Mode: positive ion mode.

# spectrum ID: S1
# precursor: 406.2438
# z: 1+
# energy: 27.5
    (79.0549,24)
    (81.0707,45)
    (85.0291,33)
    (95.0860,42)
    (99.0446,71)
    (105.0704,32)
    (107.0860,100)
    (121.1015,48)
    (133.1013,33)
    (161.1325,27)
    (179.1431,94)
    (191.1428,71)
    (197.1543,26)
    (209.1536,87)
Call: Likely formula C19H32O8 ([M+NH4]+, ion C19H36NO8+). (p = 0.98).
Peaks:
- 79.0549 C6H7+
- 81.0707 C6H9+
- 85.0291 C4H5O2+
- 95.0860 C7H11+
- 99.0446 C5H7O2+
- 105.0704 C8H9+
- 107.0860 C8H11+
- 121.1015 C9H13+
- 133.1013 C10H13+
- 161.1325 C12H17+
- 179.1431 C12H19O+
- 191.1428 C13H19O+
- 197.1543 C12H21O2+
- 209.1536 C13H21O2+

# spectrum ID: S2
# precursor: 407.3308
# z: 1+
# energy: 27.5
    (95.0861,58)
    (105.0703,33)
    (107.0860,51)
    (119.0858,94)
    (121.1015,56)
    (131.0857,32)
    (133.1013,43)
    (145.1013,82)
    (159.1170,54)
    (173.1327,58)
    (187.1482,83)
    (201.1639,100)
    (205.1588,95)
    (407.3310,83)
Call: Ion formula C29H43O+; adduct and structure open. (p = 0.97).
Peaks:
- 95.0861 C7H11+
- 105.0703 C8H9+
- 107.0860 C8H11+
- 119.0858 C9H11+
- 121.1015 C9H13+
- 131.0857 C10H11+
- 133.1013 C10H13+
- 145.1013 C11H13+
- 159.1170 C12H15+
- 173.1327 C13H17+
- 187.1482 C14H19+
- 201.1639 C15H21+
- 205.1588 C14H21O+
- 407.3310 precursor

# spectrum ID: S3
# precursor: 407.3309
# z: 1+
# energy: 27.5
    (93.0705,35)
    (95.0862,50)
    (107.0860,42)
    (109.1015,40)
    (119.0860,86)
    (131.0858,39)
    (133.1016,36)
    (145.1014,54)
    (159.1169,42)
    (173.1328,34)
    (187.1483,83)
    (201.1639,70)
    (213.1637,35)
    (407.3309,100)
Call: Ion formula C29H43O+; adduct and structure open. Likely class: Prenol lipids. (p = 0.95).
Peaks:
- 93.0705 C7H9+
- 95.0862 C7H11+
- 107.0860 C8H11+
- 109.1015 C8H13+
- 119.0860 C9H11+
- 131.0858 C10H11+
- 133.1016 C10H13+
- 145.1014 C11H13+
- 159.1169 C12H15+
- 173.1328 C13H17+
- 187.1483 C14H19+
- 201.1639 C15H21+
- 213.1637 C16H21+
- 407.3309 precursor

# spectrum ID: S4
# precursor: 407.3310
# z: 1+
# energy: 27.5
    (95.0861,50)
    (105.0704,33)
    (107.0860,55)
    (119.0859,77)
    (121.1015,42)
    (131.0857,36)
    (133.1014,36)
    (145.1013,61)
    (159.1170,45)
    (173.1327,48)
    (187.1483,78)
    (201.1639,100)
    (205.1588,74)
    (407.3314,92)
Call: Ion formula C29H43O+; adduct and structure open. (p = 0.97).
Peaks:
- 95.0861 C7H11+
- 105.0704 C8H9+
- 107.0860 C8H11+
- 119.0859 C9H11+
- 121.1015 C9H13+
- 131.0857 C10H11+
- 133.1014 C10H13+
- 145.1013 C11H13+
- 159.1170 C12H15+
- 173.1327 C13H17+
- 187.1483 C14H19+
- 201.1639 C15H21+
- 205.1588 C14H21O+
- 407.3314 precursor

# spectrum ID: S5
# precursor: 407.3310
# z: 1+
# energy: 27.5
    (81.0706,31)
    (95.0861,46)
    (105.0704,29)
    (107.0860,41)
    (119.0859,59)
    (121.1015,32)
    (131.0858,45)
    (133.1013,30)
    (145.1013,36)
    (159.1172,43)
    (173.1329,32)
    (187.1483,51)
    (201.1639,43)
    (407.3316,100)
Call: Ion formula C29H43O+; adduct and structure open. (p = 0.97).
Peaks:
- 81.0706 C6H9+
- 95.0861 C7H11+
- 105.0704 C8H9+
- 107.0860 C8H11+
- 119.0859 C9H11+
- 121.1015 C9H13+
- 131.0858 C10H11+
- 133.1013 C10H13+
- 145.1013 C11H13+
- 159.1172 C12H15+
- 173.1329 C13H17+
- 187.1483 C14H19+
- 201.1639 C15H21+
- 407.3316 precursor

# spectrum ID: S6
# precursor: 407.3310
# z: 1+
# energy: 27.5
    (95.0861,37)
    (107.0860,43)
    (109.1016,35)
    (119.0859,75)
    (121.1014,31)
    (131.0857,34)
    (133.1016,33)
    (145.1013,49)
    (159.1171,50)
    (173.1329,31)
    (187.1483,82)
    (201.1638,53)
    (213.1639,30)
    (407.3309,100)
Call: Ion formula C29H43O+; adduct and structure open. Likely class: Prenol lipids. (p = 0.95).
Peaks:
- 95.0861 C7H11+
- 107.0860 C8H11+
- 109.1016 C8H13+
- 119.0859 C9H11+
- 121.1014 C9H13+
- 131.0857 C10H11+
- 133.1016 C10H13+
- 145.1013 C11H13+
- 159.1171 C12H15+
- 173.1329 C13H17+
- 187.1483 C14H19+
- 201.1638 C15H21+
- 213.1639 C16H21+
- 407.3309 precursor

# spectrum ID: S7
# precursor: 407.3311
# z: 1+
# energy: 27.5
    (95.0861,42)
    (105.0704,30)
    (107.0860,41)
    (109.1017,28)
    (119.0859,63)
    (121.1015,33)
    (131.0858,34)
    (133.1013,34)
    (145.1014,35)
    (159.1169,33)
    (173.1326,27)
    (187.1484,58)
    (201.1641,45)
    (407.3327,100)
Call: Ion formula C29H43O+; adduct and structure open. (p = 0.97).
Peaks:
- 95.0861 C7H11+
- 105.0704 C8H9+
- 107.0860 C8H11+
- 109.1017 C8H13+
- 119.0859 C9H11+
- 121.1015 C9H13+
- 131.0858 C10H11+
- 133.1013 C10H13+
- 145.1014 C11H13+
- 159.1169 C12H15+
- 173.1326 C13H17+
- 187.1484 C14H19+
- 201.1641 C15H21+
- 407.3327 precursor

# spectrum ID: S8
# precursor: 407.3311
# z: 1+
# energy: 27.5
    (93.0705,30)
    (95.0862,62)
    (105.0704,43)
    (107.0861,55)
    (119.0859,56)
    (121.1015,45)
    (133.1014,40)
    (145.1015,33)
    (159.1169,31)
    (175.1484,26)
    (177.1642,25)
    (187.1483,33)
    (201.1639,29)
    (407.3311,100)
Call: Ion formula C29H43O+; adduct and structure open. Likely class: Prenol lipids. (p = 0.94).
Peaks:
- 93.0705 C7H9+
- 95.0862 C7H11+
- 105.0704 C8H9+
- 107.0861 C8H11+
- 119.0859 C9H11+
- 121.1015 C9H13+
- 133.1014 C10H13+
- 145.1015 C11H13+
- 159.1169 C12H15+
- 175.1484 C13H19+
- 177.1642 C13H21+
- 187.1483 C14H19+
- 201.1639 C15H21+
- 407.3311 precursor

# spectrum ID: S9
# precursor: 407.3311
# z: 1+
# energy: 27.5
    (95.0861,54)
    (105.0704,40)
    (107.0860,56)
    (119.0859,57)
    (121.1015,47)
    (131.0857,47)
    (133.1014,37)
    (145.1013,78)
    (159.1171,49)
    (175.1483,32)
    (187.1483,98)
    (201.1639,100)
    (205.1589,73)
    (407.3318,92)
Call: Ion formula C29H43O+; adduct and structure open. (p = 0.97).
Peaks:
- 95.0861 C7H11+
- 105.0704 C8H9+
- 107.0860 C8H11+
- 119.0859 C9H11+
- 121.1015 C9H13+
- 131.0857 C10H11+
- 133.1014 C10H13+
- 145.1013 C11H13+
- 159.1171 C12H15+
- 175.1483 C13H19+
- 187.1483 C14H19+
- 201.1639 C15H21+
- 205.1589 C14H21O+
- 407.3318 precursor

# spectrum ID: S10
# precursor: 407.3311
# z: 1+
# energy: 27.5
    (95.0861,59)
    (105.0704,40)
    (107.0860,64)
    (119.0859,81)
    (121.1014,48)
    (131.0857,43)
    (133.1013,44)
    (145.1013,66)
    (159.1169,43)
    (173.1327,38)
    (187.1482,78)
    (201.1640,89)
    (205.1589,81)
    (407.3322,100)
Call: Ion formula C29H43O+; adduct and structure open. (p = 0.97).
Peaks:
- 95.0861 C7H11+
- 105.0704 C8H9+
- 107.0860 C8H11+
- 119.0859 C9H11+
- 121.1014 C9H13+
- 131.0857 C10H11+
- 133.1013 C10H13+
- 145.1013 C11H13+
- 159.1169 C12H15+
- 173.1327 C13H17+
- 187.1482 C14H19+
- 201.1640 C15H21+
- 205.1589 C14H21O+
- 407.3322 precursor

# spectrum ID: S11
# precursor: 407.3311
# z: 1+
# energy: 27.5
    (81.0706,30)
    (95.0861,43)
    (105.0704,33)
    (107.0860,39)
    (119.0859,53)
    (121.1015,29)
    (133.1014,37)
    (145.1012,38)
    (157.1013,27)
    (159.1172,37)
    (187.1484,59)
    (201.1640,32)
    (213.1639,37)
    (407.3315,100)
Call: Ion formula C29H43O+; adduct and structure open. Likely class: Prenol lipids. (p = 0.95).
Peaks:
- 81.0706 C6H9+
- 95.0861 C7H11+
- 105.0704 C8H9+
- 107.0860 C8H11+
- 119.0859 C9H11+
- 121.1015 C9H13+
- 133.1014 C10H13+
- 145.1012 C11H13+
- 157.1013 C12H13+
- 159.1172 C12H15+
- 187.1484 C14H19+
- 201.1640 C15H21+
- 213.1639 C16H21+
- 407.3315 precursor

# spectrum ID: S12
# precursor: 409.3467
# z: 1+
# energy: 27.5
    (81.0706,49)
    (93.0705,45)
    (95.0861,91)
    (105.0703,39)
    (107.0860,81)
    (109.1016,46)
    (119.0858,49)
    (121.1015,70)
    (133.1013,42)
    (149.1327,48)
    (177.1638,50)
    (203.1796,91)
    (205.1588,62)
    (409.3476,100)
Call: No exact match. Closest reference: Dipterocarpol, CC(C)=CCCC(C)(O)C1CCC2(C)C1CCC1C3(C)CCC(=O)C(C)(C)C3CCC12C ([M+H-H2O]+ 425.3778), shifted by -16.0313 (-CH4). 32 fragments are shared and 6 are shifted. That gives C29H45O+.
Peaks:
- 81.0706 C6H9+
- 93.0705 C7H9+
- 95.0861 C7H11+
- 105.0703 C8H9+
- 107.0860 C8H11+
- 109.1016 C8H13+
- 119.0858 C9H11+
- 121.1015 C9H13+
- 133.1013 C10H13+
- 149.1327 C11H17+
- 177.1638 C13H21+
- 203.1796 C15H23+
- 205.1588 C14H21O+
- 409.3476 precursor

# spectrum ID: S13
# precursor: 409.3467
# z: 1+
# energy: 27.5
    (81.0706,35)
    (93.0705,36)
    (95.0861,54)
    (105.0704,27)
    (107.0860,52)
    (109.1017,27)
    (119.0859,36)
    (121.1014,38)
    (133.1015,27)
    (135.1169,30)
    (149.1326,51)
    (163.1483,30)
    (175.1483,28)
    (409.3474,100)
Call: Ion formula C29H45O+; adduct and structure open. (p = 1.00).
Peaks:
- 81.0706 C6H9+
- 93.0705 C7H9+
- 95.0861 C7H11+
- 105.0704 C8H9+
- 107.0860 C8H11+
- 109.1017 C8H13+
- 119.0859 C9H11+
- 121.1014 C9H13+
- 133.1015 C10H13+
- 135.1169 C10H15+
- 149.1326 C11H17+
- 163.1483 C12H19+
- 175.1483 C13H19+
- 409.3474 precursor

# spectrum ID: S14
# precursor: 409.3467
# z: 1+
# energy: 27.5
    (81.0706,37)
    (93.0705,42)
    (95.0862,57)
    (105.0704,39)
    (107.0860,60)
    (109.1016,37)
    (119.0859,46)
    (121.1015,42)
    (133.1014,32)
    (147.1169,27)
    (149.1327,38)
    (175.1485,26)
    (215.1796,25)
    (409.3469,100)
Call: Ion formula C29H45O+; adduct and structure open. (p = 1.00).
Peaks:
- 81.0706 C6H9+
- 93.0705 C7H9+
- 95.0862 C7H11+
- 105.0704 C8H9+
- 107.0860 C8H11+
- 109.1016 C8H13+
- 119.0859 C9H11+
- 121.1015 C9H13+
- 133.1014 C10H13+
- 147.1169 C11H15+
- 149.1327 C11H17+
- 175.1485 C13H19+
- 215.1796 C16H23+
- 409.3469 precursor

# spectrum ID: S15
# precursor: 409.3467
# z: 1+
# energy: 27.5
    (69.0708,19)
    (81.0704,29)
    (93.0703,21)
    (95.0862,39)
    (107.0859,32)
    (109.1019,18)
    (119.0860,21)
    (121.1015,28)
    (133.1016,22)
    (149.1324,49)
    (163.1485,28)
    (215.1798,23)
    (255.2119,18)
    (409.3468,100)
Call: Ion formula C29H45O+; adduct and structure open. (p = 1.00).
Peaks:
- 69.0708 C5H9+
- 81.0704 C6H9+
- 93.0703 C7H9+
- 95.0862 C7H11+
- 107.0859 C8H11+
- 109.1019 C8H13+
- 119.0860 C9H11+
- 121.1015 C9H13+
- 133.1016 C10H13+
- 149.1324 C11H17+
- 163.1485 C12H19+
- 215.1798 C16H23+
- 255.2119 C19H27+
- 409.3468 precursor

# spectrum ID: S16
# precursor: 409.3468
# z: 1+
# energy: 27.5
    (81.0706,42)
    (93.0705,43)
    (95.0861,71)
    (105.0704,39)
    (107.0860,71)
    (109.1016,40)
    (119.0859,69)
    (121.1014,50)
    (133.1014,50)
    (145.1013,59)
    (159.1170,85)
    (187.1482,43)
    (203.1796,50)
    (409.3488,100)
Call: Ion formula C29H45O+; adduct and structure open. (p = 1.00).
Peaks:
- 81.0706 C6H9+
- 93.0705 C7H9+
- 95.0861 C7H11+
- 105.0704 C8H9+
- 107.0860 C8H11+
- 109.1016 C8H13+
- 119.0859 C9H11+
- 121.1014 C9H13+
- 133.1014 C10H13+
- 145.1013 C11H13+
- 159.1170 C12H15+
- 187.1482 C14H19+
- 203.1796 C15H23+
- 409.3488 precursor

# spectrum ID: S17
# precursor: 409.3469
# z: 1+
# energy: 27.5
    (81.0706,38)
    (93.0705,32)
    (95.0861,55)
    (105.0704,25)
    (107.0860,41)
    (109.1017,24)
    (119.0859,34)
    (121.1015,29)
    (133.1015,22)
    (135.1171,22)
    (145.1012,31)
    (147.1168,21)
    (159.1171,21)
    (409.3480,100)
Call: Ion formula C29H45O+; adduct and structure open. (p = 1.00).
Peaks:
- 81.0706 C6H9+
- 93.0705 C7H9+
- 95.0861 C7H11+
- 105.0704 C8H9+
- 107.0860 C8H11+
- 109.1017 C8H13+
- 119.0859 C9H11+
- 121.1015 C9H13+
- 133.1015 C10H13+
- 135.1171 C10H15+
- 145.1012 C11H13+
- 147.1168 C11H15+
- 159.1171 C12H15+
- 409.3480 precursor

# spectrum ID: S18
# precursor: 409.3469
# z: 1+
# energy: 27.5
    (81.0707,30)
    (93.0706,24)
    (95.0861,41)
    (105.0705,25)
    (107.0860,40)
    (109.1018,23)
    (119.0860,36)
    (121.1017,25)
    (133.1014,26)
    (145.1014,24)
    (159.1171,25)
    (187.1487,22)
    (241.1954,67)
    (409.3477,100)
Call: Ion formula C29H45O+; adduct and structure open. (p = 1.00).
Peaks:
- 81.0707 C6H9+
- 93.0706 C7H9+
- 95.0861 C7H11+
- 105.0705 C8H9+
- 107.0860 C8H11+
- 109.1018 C8H13+
- 119.0860 C9H11+
- 121.1017 C9H13+
- 133.1014 C10H13+
- 145.1014 C11H13+
- 159.1171 C12H15+
- 187.1487 C14H19+
- 241.1954 C18H25+
- 409.3477 precursor

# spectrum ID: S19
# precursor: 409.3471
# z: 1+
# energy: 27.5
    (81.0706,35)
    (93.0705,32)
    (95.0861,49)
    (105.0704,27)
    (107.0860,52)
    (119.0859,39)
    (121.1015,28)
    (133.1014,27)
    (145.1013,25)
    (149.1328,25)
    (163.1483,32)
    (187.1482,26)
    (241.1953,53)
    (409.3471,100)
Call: Ion formula C29H45O+; adduct and structure open. (p = 1.00).
Peaks:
- 81.0706 C6H9+
- 93.0705 C7H9+
- 95.0861 C7H11+
- 105.0704 C8H9+
- 107.0860 C8H11+
- 119.0859 C9H11+
- 121.1015 C9H13+
- 133.1014 C10H13+
- 145.1013 C11H13+
- 149.1328 C11H17+
- 163.1483 C12H19+
- 187.1482 C14H19+
- 241.1953 C18H25+
- 409.3471 precursor

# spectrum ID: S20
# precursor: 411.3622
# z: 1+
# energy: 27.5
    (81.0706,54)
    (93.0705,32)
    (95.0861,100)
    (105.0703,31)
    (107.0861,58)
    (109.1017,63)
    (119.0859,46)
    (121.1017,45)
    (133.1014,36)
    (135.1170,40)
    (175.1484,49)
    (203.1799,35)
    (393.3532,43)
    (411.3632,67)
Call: Ion formula C29H47O+; adduct and structure open. (p = 1.00).
Peaks:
- 81.0706 C6H9+
- 93.0705 C7H9+
- 95.0861 C7H11+
- 105.0703 C8H9+
- 107.0861 C8H11+
- 109.1017 C8H13+
- 119.0859 C9H11+
- 121.1017 C9H13+
- 133.1014 C10H13+
- 135.1170 C10H15+
- 175.1484 C13H19+
- 203.1799 C15H23+
- 393.3532 C29H45+ (H2O lost)
- 411.3632 precursor

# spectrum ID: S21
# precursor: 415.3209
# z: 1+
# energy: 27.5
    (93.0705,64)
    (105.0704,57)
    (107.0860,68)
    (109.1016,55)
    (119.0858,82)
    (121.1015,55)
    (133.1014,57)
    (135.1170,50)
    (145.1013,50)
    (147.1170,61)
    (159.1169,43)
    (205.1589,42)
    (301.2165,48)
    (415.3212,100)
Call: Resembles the [M+H-H2O]+ spectrum of Asiatic Acid (CC1CCC2(C(=O)O)CCC3(C)C(=CCC4C5(C)CC(O)C(O)C(C)(CO)C5CCC43C)C2C1C, m/z 471.3469); the precursor differs by -C3H4O. 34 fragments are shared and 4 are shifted. Ion formula C27H43O3+. The link is tentative.
Peaks:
- 93.0705 C7H9+
- 105.0704 C8H9+
- 107.0860 C8H11+
- 109.1016 C8H13+
- 119.0858 C9H11+
- 121.1015 C9H13+
- 133.1014 C10H13+
- 135.1170 C10H15+
- 145.1013 C11H13+
- 147.1170 C11H15+
- 159.1169 C12H15+
- 205.1589 C14H21O+
- 415.3212 precursor

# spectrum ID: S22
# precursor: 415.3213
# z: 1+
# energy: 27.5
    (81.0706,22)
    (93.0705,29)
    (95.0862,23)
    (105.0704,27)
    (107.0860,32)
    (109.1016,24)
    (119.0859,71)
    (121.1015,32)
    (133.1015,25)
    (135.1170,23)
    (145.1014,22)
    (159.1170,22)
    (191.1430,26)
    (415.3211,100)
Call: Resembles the [M+H-H2O]+ spectrum of Asiatic Acid (CC1CCC2(C(=O)O)CCC3(C)C(=CCC4C5(C)CC(O)C(O)C(C)(CO)C5CCC43C)C2C1C, m/z 471.3469); the precursor differs by -C3H4O. (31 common, 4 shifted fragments) That gives C27H43O3+. The scaffold is a hypothesis.
Peaks:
- 81.0706 C6H9+
- 93.0705 C7H9+
- 95.0862 C7H11+
- 105.0704 C8H9+
- 107.0860 C8H11+
- 109.1016 C8H13+
- 119.0859 C9H11+
- 121.1015 C9H13+
- 133.1015 C10H13+
- 135.1170 C10H15+
- 145.1014 C11H13+
- 159.1170 C12H15+
- 191.1430 C13H19O+
- 415.3211 precursor

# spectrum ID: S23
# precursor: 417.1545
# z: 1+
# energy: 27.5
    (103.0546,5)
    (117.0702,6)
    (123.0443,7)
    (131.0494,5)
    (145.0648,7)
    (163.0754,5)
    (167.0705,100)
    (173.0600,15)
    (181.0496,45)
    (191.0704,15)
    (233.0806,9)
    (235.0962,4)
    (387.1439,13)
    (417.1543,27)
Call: Ion formula C22H25O8+; adduct and structure open. (p = 0.99).
Structure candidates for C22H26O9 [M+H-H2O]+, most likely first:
- Ciwujiatone, COc1cc(C(=O)C2COC(c3cc(OC)c(O)c(OC)c3)C2CO)cc(OC)c1O 0.34
- something else 0.66
Peaks:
- 103.0546 C8H7+
- 117.0702 C9H9+
- 123.0443 C7H7O2+
- 131.0494 C9H7O+
- 145.0648 C10H9O+
- 163.0754 C10H11O2+
- 167.0705 C9H11O3+
- 173.0600 C11H9O2+
- 181.0496 C9H9O4+
- 191.0704 C11H11O3+
- 233.0806 C13H13O4+
- 235.0962 C13H15O4+
- 387.1439 C21H23O7+ (CH2O lost)
- 417.1543 precursor

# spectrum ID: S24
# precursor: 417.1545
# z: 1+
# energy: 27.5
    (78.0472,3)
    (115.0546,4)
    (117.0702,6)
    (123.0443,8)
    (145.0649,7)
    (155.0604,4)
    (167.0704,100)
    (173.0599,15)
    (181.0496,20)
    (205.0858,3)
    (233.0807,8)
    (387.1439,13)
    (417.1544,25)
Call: Ion formula C22H25O8+; adduct and structure open. Likely class: Furanoid lignans. (p = 0.99).
Structure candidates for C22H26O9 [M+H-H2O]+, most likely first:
- Ciwujiatone, COc1cc(C(=O)C2COC(c3cc(OC)c(O)c(OC)c3)C2CO)cc(OC)c1O 0.34
- something else 0.66
Peaks:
- 115.0546 C9H7+
- 117.0702 C9H9+
- 123.0443 C7H7O2+
- 145.0649 C10H9O+
- 167.0704 C9H11O3+
- 173.0599 C11H9O2+
- 181.0496 C9H9O4+
- 233.0807 C13H13O4+
- 387.1439 C21H23O7+ (CH2O lost)
- 417.1544 precursor

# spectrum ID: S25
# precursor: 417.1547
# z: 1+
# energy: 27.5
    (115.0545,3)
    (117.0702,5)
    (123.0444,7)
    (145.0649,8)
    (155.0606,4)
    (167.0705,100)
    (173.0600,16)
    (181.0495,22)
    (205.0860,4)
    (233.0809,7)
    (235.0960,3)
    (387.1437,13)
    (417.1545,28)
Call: Ion formula C22H25O8+; adduct and structure open. Likely class: Furanoid lignans. (p = 0.99).
Structure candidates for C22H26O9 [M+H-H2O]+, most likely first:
- Ciwujiatone, COc1cc(C(=O)C2COC(c3cc(OC)c(O)c(OC)c3)C2CO)cc(OC)c1O 0.34
- something else 0.66
Peaks:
- 117.0702 C9H9+
- 123.0444 C7H7O2+
- 145.0649 C10H9O+
- 167.0705 C9H11O3+
- 173.0600 C11H9O2+
- 181.0495 C9H9O4+
- 233.0809 C13H13O4+
- 387.1437 C21H23O7+ (CH2O lost)
- 417.1545 precursor

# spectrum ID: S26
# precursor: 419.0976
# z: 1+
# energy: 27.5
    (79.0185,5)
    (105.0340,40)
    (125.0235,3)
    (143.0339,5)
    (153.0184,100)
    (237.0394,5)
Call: Ion formula C20H19O10+; adduct and structure open. Likely class: Benzene and substituted derivatives. (p = 1.00).
Peaks:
- 79.0185 C5H3O+
- 105.0340 C7H5O+
- 143.0339 C6H7O4+
- 153.0184 C7H5O4+
- 237.0394 C11H9O6+

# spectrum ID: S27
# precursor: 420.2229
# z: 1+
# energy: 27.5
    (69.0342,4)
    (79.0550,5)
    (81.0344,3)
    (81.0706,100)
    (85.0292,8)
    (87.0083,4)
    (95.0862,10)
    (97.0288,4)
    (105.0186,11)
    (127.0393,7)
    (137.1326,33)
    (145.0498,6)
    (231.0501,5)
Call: Likely formula C19H30O9 ([M+NH4]+, ion C19H34NO9+). (p = 0.97).
Structure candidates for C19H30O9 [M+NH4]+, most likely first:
- C=CC(C)(CCC=C(C)C)OC1OC(COC(=O)CC(=O)O)C(O)C(O)C1O 0.44
- CC(C)=CCCC(C)=CCOC1OC(COC(=O)CC(=O)O)C(O)C(O)C1O 0.33
- something else 0.23
Peaks:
- 79.0550 C6H7+
- 81.0706 C6H9+
- 85.0292 C4H5O2+
- 95.0862 C7H11+
- 97.0288 C5H5O2+
- 105.0186 C3H5O4+
- 127.0393 C6H7O3+
- 137.1326 C10H17+
- 145.0498 C6H9O4+
- 231.0501 C9H11O7+

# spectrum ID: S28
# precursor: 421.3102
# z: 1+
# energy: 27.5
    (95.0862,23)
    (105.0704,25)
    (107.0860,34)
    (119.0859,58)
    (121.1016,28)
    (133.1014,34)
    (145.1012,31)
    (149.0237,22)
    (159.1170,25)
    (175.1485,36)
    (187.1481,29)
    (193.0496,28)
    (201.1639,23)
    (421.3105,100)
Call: Ion formula C29H41O2+; adduct and structure open. (p = 1.00).
Peaks:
- 95.0862 C7H11+
- 105.0704 C8H9+
- 107.0860 C8H11+
- 119.0859 C9H11+
- 121.1016 C9H13+
- 133.1014 C10H13+
- 145.1012 C11H13+
- 159.1170 C12H15+
- 175.1485 C13H19+
- 187.1481 C14H19+
- 201.1639 C15H21+
- 421.3105 precursor

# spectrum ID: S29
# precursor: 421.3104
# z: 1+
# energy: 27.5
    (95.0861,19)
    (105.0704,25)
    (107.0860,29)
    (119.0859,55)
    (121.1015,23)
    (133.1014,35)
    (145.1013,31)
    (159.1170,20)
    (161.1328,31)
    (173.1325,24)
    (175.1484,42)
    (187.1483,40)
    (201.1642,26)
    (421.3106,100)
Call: Ion formula C29H41O2+; adduct and structure open. (p = 1.00).
Peaks:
- 95.0861 C7H11+
- 105.0704 C8H9+
- 107.0860 C8H11+
- 119.0859 C9H11+
- 121.1015 C9H13+
- 133.1014 C10H13+
- 145.1013 C11H13+
- 159.1170 C12H15+
- 161.1328 C12H17+
- 173.1325 C13H17+
- 175.1484 C13H19+
- 187.1483 C14H19+
- 201.1642 C15H21+
- 421.3106 precursor

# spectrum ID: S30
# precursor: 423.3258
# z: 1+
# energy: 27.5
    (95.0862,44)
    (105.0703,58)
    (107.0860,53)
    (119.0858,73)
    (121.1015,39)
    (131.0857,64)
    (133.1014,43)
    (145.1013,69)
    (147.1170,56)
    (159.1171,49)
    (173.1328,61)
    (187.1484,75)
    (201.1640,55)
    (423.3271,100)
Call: Ion formula C29H43O2+; adduct and structure open. (p = 1.00).
Peaks:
- 95.0862 C7H11+
- 105.0703 C8H9+
- 107.0860 C8H11+
- 119.0858 C9H11+
- 121.1015 C9H13+
- 131.0857 C10H11+
- 133.1014 C10H13+
- 145.1013 C11H13+
- 147.1170 C11H15+
- 159.1171 C12H15+
- 173.1328 C13H17+
- 187.1484 C14H19+
- 201.1640 C15H21+
- 423.3271 precursor

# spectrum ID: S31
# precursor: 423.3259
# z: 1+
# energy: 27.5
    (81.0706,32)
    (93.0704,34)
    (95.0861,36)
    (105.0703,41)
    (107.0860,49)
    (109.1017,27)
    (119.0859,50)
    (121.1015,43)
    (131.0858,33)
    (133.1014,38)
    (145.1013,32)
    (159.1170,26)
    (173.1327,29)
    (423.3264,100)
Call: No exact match. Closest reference: enoxolone, CC1(C(=O)O)CCC2(C)CCC3(C)C(=CC(=O)C4C5(C)CCC(O)C(C)(C)C5CCC43C)C2C1 ([M+H-H2O]+ 453.3363), shifted by -30.0106 (-CH2O). 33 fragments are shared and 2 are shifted. Ion formula C29H43O2+. Treat the relationship as a lead only.
Peaks:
- 81.0706 C6H9+
- 93.0704 C7H9+
- 95.0861 C7H11+
- 105.0703 C8H9+
- 107.0860 C8H11+
- 109.1017 C8H13+
- 119.0859 C9H11+
- 121.1015 C9H13+
- 131.0858 C10H11+
- 133.1014 C10H13+
- 145.1013 C11H13+
- 159.1170 C12H15+
- 173.1327 C13H17+
- 423.3264 precursor

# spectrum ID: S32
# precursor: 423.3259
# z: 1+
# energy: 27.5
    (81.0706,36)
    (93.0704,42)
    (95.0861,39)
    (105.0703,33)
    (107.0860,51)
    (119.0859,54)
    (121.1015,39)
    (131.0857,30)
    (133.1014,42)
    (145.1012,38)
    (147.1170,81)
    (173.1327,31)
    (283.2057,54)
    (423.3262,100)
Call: Ion formula C29H43O2+; adduct and structure open. (p = 0.99).
Peaks:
- 81.0706 C6H9+
- 93.0704 C7H9+
- 95.0861 C7H11+
- 105.0703 C8H9+
- 107.0860 C8H11+
- 119.0859 C9H11+
- 121.1015 C9H13+
- 131.0857 C10H11+
- 133.1014 C10H13+
- 145.1012 C11H13+
- 147.1170 C11H15+
- 173.1327 C13H17+
- 283.2057 C20H27O+
- 423.3262 precursor

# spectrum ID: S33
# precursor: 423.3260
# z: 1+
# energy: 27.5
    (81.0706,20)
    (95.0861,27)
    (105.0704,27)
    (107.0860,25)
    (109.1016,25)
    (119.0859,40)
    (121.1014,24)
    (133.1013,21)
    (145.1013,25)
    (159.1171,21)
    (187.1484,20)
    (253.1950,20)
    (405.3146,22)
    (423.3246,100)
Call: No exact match. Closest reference: 9-acetyl-17-hydroxy-10,14-dimethyl-20-oxahexacyclo[11.9.0.0<2,10>.0<4,9>.0<14, 19>.0<19,21>]docosane, CC(=O)C12CCCCC1CC1C3CC4OC45CC(O)CCC5(C)C3CCC12C ([M+H-H2O]+ 369.2788), shifted by +54.0470 (+C4H6). (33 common, 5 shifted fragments) Ion formula C29H43O2+. The link is tentative.
Peaks:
- 81.0706 C6H9+
- 95.0861 C7H11+
- 105.0704 C8H9+
- 107.0860 C8H11+
- 109.1016 C8H13+
- 119.0859 C9H11+
- 121.1014 C9H13+
- 133.1013 C10H13+
- 145.1013 C11H13+
- 159.1171 C12H15+
- 187.1484 C14H19+
- 253.1950 C19H25+
- 405.3146 C29H41O+ (H2O lost)
- 423.3246 precursor

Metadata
Source given for the study: Rosa multiflora
Acquired on: Q Exactive
Data set: Reference metabolome of Rosa multiflora, several tissues, redundant spectra removed
